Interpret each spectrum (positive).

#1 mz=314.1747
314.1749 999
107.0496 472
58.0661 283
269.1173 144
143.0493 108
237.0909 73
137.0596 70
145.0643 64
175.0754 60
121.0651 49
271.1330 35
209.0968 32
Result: C19H24NO3, seen as [M]+. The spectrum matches Lotusine, COc1cc2c(cc1O)CC[N+](C)(C)C2Cc1ccc(O)cc1 (MSI level 2). The isomer Magnocurarine (COc1cc2c(cc1O)C(Cc1ccc(O)cc1)[N+](C)(C)CC2) fits about as well. (Isoquinolines and derivatives). Energy setting: 27.5.
Assigned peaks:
58.0661 C3H8N+
107.0496 C7H7O+
121.0651 C8H9O+ (C11H15NO2 lost)
137.0596 C8H9O2+ (C11H15NO lost)
143.0493 C10H7O+ (C9H17NO2 lost)
145.0643 C10H9O+ (C9H15NO2 lost)
175.0754 C11H11O2+ (C8H13NO lost)
209.0968 C15H13O+ (C4H11NO2 lost)
237.0909 C16H13O2+ (C3H11NO lost)
269.1173 C17H17O3+ (C2H7N lost)
271.1330 C17H19O3+ (C2H5N lost)
314.1749 C19H24NO3+ (precursor)

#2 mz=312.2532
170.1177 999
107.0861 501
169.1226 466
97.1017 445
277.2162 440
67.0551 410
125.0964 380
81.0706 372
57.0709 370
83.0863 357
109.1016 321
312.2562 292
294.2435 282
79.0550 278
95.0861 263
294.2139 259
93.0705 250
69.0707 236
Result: The ion is C18H34NO3+. Energy setting: 27.5.
Assigned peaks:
57.0709 C4H9+
67.0551 C5H7+
69.0707 C5H9+
79.0550 C6H7+
81.0706 C6H9+
83.0863 C6H11+
93.0705 C7H9+
95.0861 C7H11+
97.1017 C7H13+
107.0861 C8H11+
109.1016 C8H13+
125.0964 C8H13O+ (C10H21NO2 lost)
169.1226 C10H17O2+ (C8H17NO lost)
170.1177 C9H16NO2+ (C9H18O lost)
277.2162 C18H29O2+ (H2O + NH3 lost)
294.2435 C18H32NO2+ (H2O lost)
312.2562 C18H34NO3+ (precursor)

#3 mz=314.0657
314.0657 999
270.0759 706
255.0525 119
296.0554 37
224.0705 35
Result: Likely formula C16H11NO6 ([M+H]+, ion C16H12NO6+). Energy setting: 27.5.
Assigned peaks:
224.0705 C14H10NO2+ (C2H2O4 lost)
255.0525 C14H9NO4+•
270.0759 C15H12NO4+ (CO2 lost)
296.0554 C16H10NO5+ (H2O lost)
314.0657 C16H12NO6+ (precursor)

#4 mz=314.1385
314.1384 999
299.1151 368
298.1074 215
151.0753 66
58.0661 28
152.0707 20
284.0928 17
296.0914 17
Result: Likely formula C18H19NO4 ([M+H]+, ion C18H20NO4+). Energy setting: 27.5.
Assigned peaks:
58.0661 C3H8N+
151.0753 C9H11O2+ (C9H9NO2 lost)
152.0707 C8H10NO2+ (C10H10O2 lost)
284.0928 C16H14NO4+ (C2H6 lost)
298.1074 C17H16NO4+ (CH4 lost)
299.1151 C17H17NO4+•
314.1384 C18H20NO4+ (precursor)

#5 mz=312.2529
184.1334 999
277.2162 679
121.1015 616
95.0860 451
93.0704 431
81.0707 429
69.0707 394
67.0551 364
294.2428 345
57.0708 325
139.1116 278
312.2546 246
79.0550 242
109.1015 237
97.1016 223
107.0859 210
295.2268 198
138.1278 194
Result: The ion is C18H34NO3+. Energy setting: 27.5.
Assigned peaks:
57.0708 C4H9+
67.0551 C5H7+
69.0707 C5H9+
79.0550 C6H7+
81.0707 C6H9+
93.0704 C7H9+
95.0860 C7H11+
97.1016 C7H13+
107.0859 C8H11+
109.1015 C8H13+
121.1015 C9H13+ (C9H21NO3 lost)
138.1278 C9H16N+ (C9H18O3 lost)
139.1116 C9H15O+ (C9H19NO2 lost)
184.1334 C10H18NO2+ (C8H16O lost)
277.2162 C18H29O2+ (H2O + NH3 lost)
294.2428 C18H32NO2+ (H2O lost)
295.2268 C18H31O3+ (NH3 lost)
312.2546 C18H34NO3+ (precursor)

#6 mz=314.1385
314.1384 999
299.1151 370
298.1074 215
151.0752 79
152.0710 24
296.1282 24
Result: Likely formula C18H19NO4 ([M+H]+, ion C18H20NO4+). Energy setting: 27.5.
Assigned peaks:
151.0752 C9H11O2+ (C9H9NO2 lost)
152.0710 C8H10NO2+ (C10H10O2 lost)
296.1282 C18H18NO3+ (H2O lost)
298.1074 C17H16NO4+ (CH4 lost)
299.1151 C17H17NO4+•
314.1384 C18H20NO4+ (precursor)

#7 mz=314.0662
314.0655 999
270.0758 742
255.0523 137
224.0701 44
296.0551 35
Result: Likely formula C16H11NO6 ([M+H]+, ion C16H12NO6+). Energy setting: 27.5.
Assigned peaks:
224.0701 C14H10NO2+ (C2H2O4 lost)
255.0523 C14H9NO4+•
270.0758 C15H12NO4+ (CO2 lost)
296.0551 C16H10NO5+ (H2O lost)
314.0655 C16H12NO6+ (precursor)

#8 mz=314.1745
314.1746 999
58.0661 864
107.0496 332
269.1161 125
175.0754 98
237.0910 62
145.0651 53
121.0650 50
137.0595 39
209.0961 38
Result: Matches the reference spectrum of Lotusine. Formula C19H24NO3, ion [M]+, structure COc1cc2c(cc1O)CC[N+](C)(C)C2Cc1ccc(O)cc1. Alternative with the same formula: Magnocurarine (COc1cc2c(cc1O)C(Cc1ccc(O)cc1)[N+](C)(C)CC2). Class: Organoheterocyclic compounds > Isoquinolines and derivatives. Energy setting: 27.5.
Assigned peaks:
58.0661 C3H8N+
107.0496 C7H7O+
121.0650 C8H9O+ (C11H15NO2 lost)
137.0595 C8H9O2+ (C11H15NO lost)
145.0651 C10H9O+ (C9H15NO2 lost)
175.0754 C11H11O2+ (C8H13NO lost)
209.0961 C15H13O+ (C4H11NO2 lost)
237.0910 C16H13O2+ (C3H11NO lost)
314.1746 C19H24NO3+ (precursor)

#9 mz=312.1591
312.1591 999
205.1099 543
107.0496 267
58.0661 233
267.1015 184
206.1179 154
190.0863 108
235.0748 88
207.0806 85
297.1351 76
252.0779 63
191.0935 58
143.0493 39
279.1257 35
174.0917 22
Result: The ion is C19H22NO3+. Energy setting: 27.5.
Assigned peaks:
58.0661 C3H8N+
107.0496 C7H7O+
143.0493 C10H7O+ (C9H15NO2 lost)
174.0917 C11H12NO+ (C8H10O2 lost)
190.0863 C11H12NO2+ (C8H10O lost)
191.0935 C11H13NO2+•
205.1099 C12H15NO2+•
206.1179 C12H16NO2+ (C7H6O lost)
207.0806 C15H11O+ (C4H11NO2 lost)
235.0748 C16H11O2+ (C3H11NO lost)
252.0779 C16H12O3+•
267.1015 C17H15O3+ (C2H7N lost)
297.1351 C18H19NO3+•
312.1591 C19H22NO3+ (precursor)
Chance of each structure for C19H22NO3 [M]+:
COc1cc2c(cc1O)C(Cc1ccc(O)cc1)[N+](C)(C)C=C2, p=34%
Quettamine ion, COc1ccc2c3c1OC(c1ccc(O)cc1)C3[N+](C)(C)CC2, p=4%
none of these, p=62%

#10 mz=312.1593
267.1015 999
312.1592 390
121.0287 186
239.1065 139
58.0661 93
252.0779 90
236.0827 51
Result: The ion is C19H22NO3+. Energy setting: 27.5.
Assigned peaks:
58.0661 C3H8N+
121.0287 C7H5O2+ (C12H17NO lost)
239.1065 C16H15O2+ (C3H7NO lost)
267.1015 C17H15O3+ (C2H7N lost)
312.1592 C19H22NO3+ (precursor)

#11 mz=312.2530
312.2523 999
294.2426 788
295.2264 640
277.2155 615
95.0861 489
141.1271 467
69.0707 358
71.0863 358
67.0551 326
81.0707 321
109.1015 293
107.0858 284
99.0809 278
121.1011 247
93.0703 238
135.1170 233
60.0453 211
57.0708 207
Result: The ion is C18H34NO3+. Energy setting: 27.5.
Assigned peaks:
57.0708 C4H9+
60.0453 C2H6NO+
67.0551 C5H7+
69.0707 C5H9+
71.0863 C5H11+
81.0707 C6H9+
93.0703 C7H9+
95.0861 C7H11+
99.0809 C6H11O+
107.0858 C8H11+
109.1015 C8H13+
121.1011 C9H13+ (C9H21NO3 lost)
135.1170 C10H15+ (C8H19NO3 lost)
141.1271 C9H17O+ (C9H17NO2 lost)
277.2155 C18H29O2+ (H2O + NH3 lost)
294.2426 C18H32NO2+ (H2O lost)
295.2264 C18H31O3+ (NH3 lost)
312.2523 C18H34NO3+ (precursor)

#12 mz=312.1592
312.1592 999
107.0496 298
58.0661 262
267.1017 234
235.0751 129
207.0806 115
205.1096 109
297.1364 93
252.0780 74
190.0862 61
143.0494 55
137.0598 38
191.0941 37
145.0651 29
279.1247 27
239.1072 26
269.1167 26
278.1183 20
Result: The ion is C19H22NO3+. Energy setting: 27.5.
Assigned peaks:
58.0661 C3H8N+
107.0496 C7H7O+
137.0598 C8H9O2+ (C11H13NO lost)
143.0494 C10H7O+ (C9H15NO2 lost)
145.0651 C10H9O+ (C9H13NO2 lost)
190.0862 C11H12NO2+ (C8H10O lost)
191.0941 C11H13NO2+•
205.1096 C12H15NO2+•
207.0806 C15H11O+ (C4H11NO2 lost)
235.0751 C16H11O2+ (C3H11NO lost)
239.1072 C16H15O2+ (C3H7NO lost)
252.0780 C16H12O3+•
267.1017 C17H15O3+ (C2H7N lost)
269.1167 C17H17O3+ (C2H5N lost)
278.1183 C18H16NO2+ (CH6O lost)
297.1364 C18H19NO3+•
312.1592 C19H22NO3+ (precursor)
Chance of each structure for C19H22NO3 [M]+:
COc1cc2c(cc1O)C(Cc1ccc(O)cc1)[N+](C)(C)C=C2, p=34%
Quettamine ion, COc1ccc2c3c1OC(c1ccc(O)cc1)C3[N+](C)(C)CC2, p=4%
none of these, p=62%

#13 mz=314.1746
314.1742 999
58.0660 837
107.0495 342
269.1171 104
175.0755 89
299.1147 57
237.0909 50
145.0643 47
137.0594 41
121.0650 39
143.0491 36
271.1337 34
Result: [M]+, C19H24NO3, COc1cc2c(cc1O)CC[N+](C)(C)C2Cc1ccc(O)cc1, Lotusine [level 2] Ambiguous: Magnocurarine (COc1cc2c(cc1O)C(Cc1ccc(O)cc1)[N+](C)(C)CC2) fits too. Belongs to Organoheterocyclic compounds / Isoquinolines and derivatives. Energy setting: 27.5.
Assigned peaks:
58.0660 C3H8N+
107.0495 C7H7O+
121.0650 C8H9O+ (C11H15NO2 lost)
137.0594 C8H9O2+ (C11H15NO lost)
143.0491 C10H7O+ (C9H17NO2 lost)
145.0643 C10H9O+ (C9H15NO2 lost)
175.0755 C11H11O2+ (C8H13NO lost)
237.0909 C16H13O2+ (C3H11NO lost)
269.1171 C17H17O3+ (C2H7N lost)
271.1337 C17H19O3+ (C2H5N lost)
314.1742 C19H24NO3+ (precursor)

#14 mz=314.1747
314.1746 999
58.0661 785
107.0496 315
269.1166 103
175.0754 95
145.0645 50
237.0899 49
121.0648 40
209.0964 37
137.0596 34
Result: C19H24NO3, seen as [M]+. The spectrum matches Lotusine, c1(O)ccc(CC2c3cc(OC)c(O)cc3CC[N+]2(C)C)cc1 (MSI level 2). The isomer Magnocurarine (COc1cc2c(cc1O)C(Cc1ccc(O)cc1)[N+](C)(C)CC2) fits about as well. (Organoheterocyclic compounds / Isoquinolines and derivatives). Energy setting: 27.5.
Assigned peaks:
58.0661 C3H8N+
107.0496 C7H7O+
121.0648 C8H9O+ (C11H15NO2 lost)
137.0596 C8H9O2+ (C11H15NO lost)
145.0645 C10H9O+ (C9H15NO2 lost)
175.0754 C11H11O2+ (C8H13NO lost)
209.0964 C15H13O+ (C4H11NO2 lost)
269.1166 C17H17O3+ (C2H7N lost)
314.1746 C19H24NO3+ (precursor)

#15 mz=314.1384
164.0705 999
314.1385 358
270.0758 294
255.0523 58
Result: Likely formula C18H19NO4 ([M+H]+, ion C18H20NO4+). Energy setting: 27.5.
Assigned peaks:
164.0705 C9H10NO2+ (C9H10O2 lost)
270.0758 C15H12NO4+ (C3H8 lost)
314.1385 C18H20NO4+ (precursor)

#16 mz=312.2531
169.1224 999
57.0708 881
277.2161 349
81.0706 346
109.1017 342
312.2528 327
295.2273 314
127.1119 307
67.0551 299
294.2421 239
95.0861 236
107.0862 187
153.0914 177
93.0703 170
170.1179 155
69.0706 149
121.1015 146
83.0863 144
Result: The ion is C18H34NO3+. Energy setting: 27.5.
Assigned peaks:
57.0708 C4H9+
67.0551 C5H7+
69.0706 C5H9+
81.0706 C6H9+
83.0863 C6H11+
93.0703 C7H9+
95.0861 C7H11+
107.0862 C8H11+
109.1017 C8H13+
121.1015 C9H13+ (C9H21NO3 lost)
127.1119 C8H15O+ (C10H19NO2 lost)
153.0914 C9H13O2+ (C9H21NO lost)
169.1224 C10H17O2+ (C8H17NO lost)
170.1179 C9H16NO2+ (C9H18O lost)
277.2161 C18H29O2+ (H2O + NH3 lost)
294.2421 C18H32NO2+ (H2O lost)
295.2273 C18H31O3+ (NH3 lost)
312.2528 C18H34NO3+ (precursor)

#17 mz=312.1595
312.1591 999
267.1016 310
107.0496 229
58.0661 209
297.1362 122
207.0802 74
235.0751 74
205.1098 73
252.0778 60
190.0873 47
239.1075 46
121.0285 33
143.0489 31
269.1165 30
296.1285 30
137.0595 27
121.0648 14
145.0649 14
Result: The ion is C19H22NO3+. Energy setting: 27.5.
Assigned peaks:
58.0661 C3H8N+
107.0496 C7H7O+
121.0285 C7H5O2+ (C12H17NO lost)
121.0648 C8H9O+ (C11H13NO2 lost)
137.0595 C8H9O2+ (C11H13NO lost)
143.0489 C10H7O+ (C9H15NO2 lost)
145.0649 C10H9O+ (C9H13NO2 lost)
190.0873 C11H12NO2+ (C8H10O lost)
205.1098 C12H15NO2+•
207.0802 C15H11O+ (C4H11NO2 lost)
235.0751 C16H11O2+ (C3H11NO lost)
239.1075 C16H15O2+ (C3H7NO lost)
252.0778 C16H12O3+•
267.1016 C17H15O3+ (C2H7N lost)
269.1165 C17H17O3+ (C2H5N lost)
296.1285 C18H18NO3+ (CH4 lost)
297.1362 C18H19NO3+•
312.1591 C19H22NO3+ (precursor)
Chance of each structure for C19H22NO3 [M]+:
COc1cc2c(cc1O)C(Cc1ccc(O)cc1)[N+](C)(C)C=C2, p=34%
Quettamine ion, COc1ccc2c3c1OC(c1ccc(O)cc1)C3[N+](C)(C)CC2, p=4%
none of these, p=62%

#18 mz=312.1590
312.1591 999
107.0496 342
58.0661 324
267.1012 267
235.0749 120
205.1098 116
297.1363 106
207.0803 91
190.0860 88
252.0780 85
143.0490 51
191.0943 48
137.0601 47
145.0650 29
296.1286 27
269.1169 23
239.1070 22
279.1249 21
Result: The ion is C19H22NO3+. Energy setting: 27.5.
Assigned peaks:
58.0661 C3H8N+
107.0496 C7H7O+
137.0601 C8H9O2+ (C11H13NO lost)
143.0490 C10H7O+ (C9H15NO2 lost)
145.0650 C10H9O+ (C9H13NO2 lost)
190.0860 C11H12NO2+ (C8H10O lost)
191.0943 C11H13NO2+•
205.1098 C12H15NO2+•
207.0803 C15H11O+ (C4H11NO2 lost)
235.0749 C16H11O2+ (C3H11NO lost)
239.1070 C16H15O2+ (C3H7NO lost)
252.0780 C16H12O3+•
267.1012 C17H15O3+ (C2H7N lost)
269.1169 C17H17O3+ (C2H5N lost)
296.1286 C18H18NO3+ (CH4 lost)
297.1363 C18H19NO3+•
312.1591 C19H22NO3+ (precursor)
Chance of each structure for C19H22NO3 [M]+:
COc1cc2c(cc1O)C(Cc1ccc(O)cc1)[N+](C)(C)C=C2, p=34%
Quettamine ion, COc1ccc2c3c1OC(c1ccc(O)cc1)C3[N+](C)(C)CC2, p=4%
none of these, p=62%

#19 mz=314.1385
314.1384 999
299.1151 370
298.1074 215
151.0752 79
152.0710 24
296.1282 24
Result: Likely formula C18H19NO4 ([M+H]+, ion C18H20NO4+). Energy setting: 27.5.
Assigned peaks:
151.0752 C9H11O2+ (C9H9NO2 lost)
152.0710 C8H10NO2+ (C10H10O2 lost)
296.1282 C18H18NO3+ (H2O lost)
298.1074 C17H16NO4+ (CH4 lost)
299.1151 C17H17NO4+•
314.1384 C18H20NO4+ (precursor)

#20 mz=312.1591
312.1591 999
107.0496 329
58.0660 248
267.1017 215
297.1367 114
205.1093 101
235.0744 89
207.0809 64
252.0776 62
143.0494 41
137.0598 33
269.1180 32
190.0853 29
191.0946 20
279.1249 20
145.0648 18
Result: The ion is C19H22NO3+. Energy setting: 27.5.
Assigned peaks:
58.0660 C3H8N+
107.0496 C7H7O+
137.0598 C8H9O2+ (C11H13NO lost)
143.0494 C10H7O+ (C9H15NO2 lost)
145.0648 C10H9O+ (C9H13NO2 lost)
205.1093 C12H15NO2+•
207.0809 C15H11O+ (C4H11NO2 lost)
252.0776 C16H12O3+•
267.1017 C17H15O3+ (C2H7N lost)
269.1180 C17H17O3+ (C2H5N lost)
297.1367 C18H19NO3+•
312.1591 C19H22NO3+ (precursor)
Chance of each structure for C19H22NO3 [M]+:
COc1cc2c(cc1O)C(Cc1ccc(O)cc1)[N+](C)(C)C=C2, p=34%
Quettamine ion, COc1ccc2c3c1OC(c1ccc(O)cc1)C3[N+](C)(C)CC2, p=4%
none of these, p=62%

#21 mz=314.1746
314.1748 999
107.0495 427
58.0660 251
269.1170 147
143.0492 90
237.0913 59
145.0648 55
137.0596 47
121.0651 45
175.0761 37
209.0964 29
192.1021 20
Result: [M]+, C19H24NO3, C1C[N+](C)(C)C(Cc2ccc(O)cc2)c2cc(OC)c(O)cc21, Lotusine [level 2] Alternative with the same formula: Magnocurarine (COc1cc2c(cc1O)C(Cc1ccc(O)cc1)[N+](C)(C)CC2). (Organoheterocyclic compounds > Isoquinolines and derivatives). Energy setting: 27.5.
Assigned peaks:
58.0660 C3H8N+
107.0495 C7H7O+
121.0651 C8H9O+ (C11H15NO2 lost)
137.0596 C8H9O2+ (C11H15NO lost)
143.0492 C10H7O+ (C9H17NO2 lost)
145.0648 C10H9O+ (C9H15NO2 lost)
175.0761 C11H11O2+ (C8H13NO lost)
209.0964 C15H13O+ (C4H11NO2 lost)
237.0913 C16H13O2+ (C3H11NO lost)
269.1170 C17H17O3+ (C2H7N lost)
314.1748 C19H24NO3+ (precursor)

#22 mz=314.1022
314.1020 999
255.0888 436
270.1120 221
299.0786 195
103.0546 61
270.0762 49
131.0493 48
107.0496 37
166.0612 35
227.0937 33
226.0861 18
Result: Likely formula C17H15NO5 ([M+H]+, ion C17H16NO5+). Energy setting: 27.5.
Assigned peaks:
103.0546 C8H7+
107.0496 C7H7O+
131.0493 C9H7O+ (C8H9NO4 lost)
226.0861 C14H12NO2+ (C3H4O3 lost)
255.0888 C15H13NO3+•
270.0762 C15H12NO4+ (C2H4O lost)
270.1120 C16H16NO3+ (CO2 lost)
299.0786 C16H13NO5+•
314.1020 C17H16NO5+ (precursor)

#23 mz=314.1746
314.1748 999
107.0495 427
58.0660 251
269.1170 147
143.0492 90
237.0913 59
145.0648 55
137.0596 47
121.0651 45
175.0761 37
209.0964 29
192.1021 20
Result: [M]+ of Lotusine (C19H24NO3); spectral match. COc1cc2c(cc1O)CC[N+](C)(C)C2Cc1ccc(O)cc1 The spectrum does not separate it from Magnocurarine (COc1cc2c(cc1O)C(Cc1ccc(O)cc1)[N+](C)(C)CC2). Belongs to Isoquinolines and derivatives. Energy setting: 27.5.
Assigned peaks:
58.0660 C3H8N+
107.0495 C7H7O+
121.0651 C8H9O+ (C11H15NO2 lost)
137.0596 C8H9O2+ (C11H15NO lost)
143.0492 C10H7O+ (C9H17NO2 lost)
145.0648 C10H9O+ (C9H15NO2 lost)
175.0761 C11H11O2+ (C8H13NO lost)
209.0964 C15H13O+ (C4H11NO2 lost)
237.0913 C16H13O2+ (C3H11NO lost)
269.1170 C17H17O3+ (C2H7N lost)
314.1748 C19H24NO3+ (precursor)

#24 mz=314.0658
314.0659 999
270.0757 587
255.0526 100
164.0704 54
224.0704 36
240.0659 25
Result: Likely formula C16H11NO6 ([M+H]+, ion C16H12NO6+). Energy setting: 27.5.
Assigned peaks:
224.0704 C14H10NO2+ (C2H2O4 lost)
240.0659 C14H10NO3+ (C2H2O3 lost)
255.0526 C14H9NO4+•
270.0757 C15H12NO4+ (CO2 lost)
314.0659 C16H12NO6+ (precursor)

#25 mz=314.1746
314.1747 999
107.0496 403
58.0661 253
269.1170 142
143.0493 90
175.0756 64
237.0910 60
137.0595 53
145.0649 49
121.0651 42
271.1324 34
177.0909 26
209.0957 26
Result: Putatively Lotusine (C19H24NO3, [M]+): COc1cc2c(cc1O)CC[N+](C)(C)C2Cc1ccc(O)cc1 The spectrum does not separate it from Magnocurarine (COc1cc2c(cc1O)C(Cc1ccc(O)cc1)[N+](C)(C)CC2). Class: Isoquinolines and derivatives. Energy setting: 27.5.
Assigned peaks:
58.0661 C3H8N+
107.0496 C7H7O+
121.0651 C8H9O+ (C11H15NO2 lost)
137.0595 C8H9O2+ (C11H15NO lost)
143.0493 C10H7O+ (C9H17NO2 lost)
145.0649 C10H9O+ (C9H15NO2 lost)
175.0756 C11H11O2+ (C8H13NO lost)
177.0909 C11H13O2+ (C8H11NO lost)
209.0957 C15H13O+ (C4H11NO2 lost)
237.0910 C16H13O2+ (C3H11NO lost)
269.1170 C17H17O3+ (C2H7N lost)
271.1324 C17H19O3+ (C2H5N lost)
314.1747 C19H24NO3+ (precursor)

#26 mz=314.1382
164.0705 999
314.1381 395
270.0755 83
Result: The ion is C18H20NO4+. Energy setting: 27.5.
Assigned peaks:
164.0705 C9H10NO2+ (C9H10O2 lost)
270.0755 C15H12NO4+ (C3H8 lost)
314.1381 C18H20NO4+ (precursor)

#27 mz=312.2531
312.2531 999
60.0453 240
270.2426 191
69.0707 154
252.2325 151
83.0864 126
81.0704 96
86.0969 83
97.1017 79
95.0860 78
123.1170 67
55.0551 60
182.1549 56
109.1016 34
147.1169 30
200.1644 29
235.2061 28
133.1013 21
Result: The ion is C18H34NO3+. Energy setting: 27.5.
Assigned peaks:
55.0551 C4H7+
60.0453 C2H6NO+
69.0707 C5H9+
81.0704 C6H9+
83.0864 C6H11+
86.0969 C5H12N+
95.0860 C7H11+
97.1017 C7H13+
109.1016 C8H13+
123.1170 C9H15+ (C9H19NO3 lost)
133.1013 C10H13+ (C8H21NO3 lost)
147.1169 C11H15+ (C7H19NO3 lost)
182.1549 C11H20NO+ (C7H14O2 lost)
200.1644 C11H22NO2+ (C7H12O lost)
235.2061 C16H27O+ (C2H7NO2 lost)
252.2325 C16H30NO+ (C2H4O2 lost)
270.2426 C16H32NO2+ (C2H2O lost)
312.2531 C18H34NO3+ (precursor)

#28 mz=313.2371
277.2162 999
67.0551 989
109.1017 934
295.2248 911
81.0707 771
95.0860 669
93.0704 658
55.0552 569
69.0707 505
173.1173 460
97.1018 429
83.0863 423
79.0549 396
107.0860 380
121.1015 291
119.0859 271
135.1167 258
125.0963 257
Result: The ion is C18H33O4+. Energy setting: 27.5.
Assigned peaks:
55.0552 C4H7+
67.0551 C5H7+
69.0707 C5H9+
79.0549 C6H7+
81.0707 C6H9+
83.0863 C6H11+
93.0704 C7H9+
95.0860 C7H11+
97.1018 C7H13+
107.0860 C8H11+
109.1017 C8H13+
119.0859 C9H11+ (C9H22O4 lost)
121.1015 C9H13+ (C9H20O4 lost)
125.0963 C8H13O+ (C10H20O3 lost)
135.1167 C10H15+ (C8H18O4 lost)
173.1173 C9H17O3+ (C9H16O lost)
277.2162 C18H29O2+ (2 H2O lost)

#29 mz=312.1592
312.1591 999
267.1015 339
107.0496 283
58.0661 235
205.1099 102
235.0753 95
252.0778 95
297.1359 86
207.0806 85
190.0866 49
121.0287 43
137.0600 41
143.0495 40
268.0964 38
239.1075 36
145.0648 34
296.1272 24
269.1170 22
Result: The ion is C19H22NO3+. Energy setting: 27.5.
Assigned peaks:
58.0661 C3H8N+
107.0496 C7H7O+
121.0287 C7H5O2+ (C12H17NO lost)
137.0600 C8H9O2+ (C11H13NO lost)
143.0495 C10H7O+ (C9H15NO2 lost)
145.0648 C10H9O+ (C9H13NO2 lost)
190.0866 C11H12NO2+ (C8H10O lost)
205.1099 C12H15NO2+•
207.0806 C15H11O+ (C4H11NO2 lost)
235.0753 C16H11O2+ (C3H11NO lost)
239.1075 C16H15O2+ (C3H7NO lost)
252.0778 C16H12O3+•
267.1015 C17H15O3+ (C2H7N lost)
268.0964 C16H14NO3+ (C3H8 lost)
269.1170 C17H17O3+ (C2H5N lost)
296.1272 C18H18NO3+ (CH4 lost)
297.1359 C18H19NO3+•
312.1591 C19H22NO3+ (precursor)
Chance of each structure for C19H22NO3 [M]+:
COc1cc2c(cc1O)C(Cc1ccc(O)cc1)[N+](C)(C)C=C2, p=34%
Quettamine ion, COc1ccc2c3c1OC(c1ccc(O)cc1)C3[N+](C)(C)CC2, p=4%
none of these, p=62%

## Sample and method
Organism listed for the study: Coptis chinensis
MS platform: Q Exactive
Project: Reference metabolome of Coptis chinensis, several tissues, redundant spectra removed
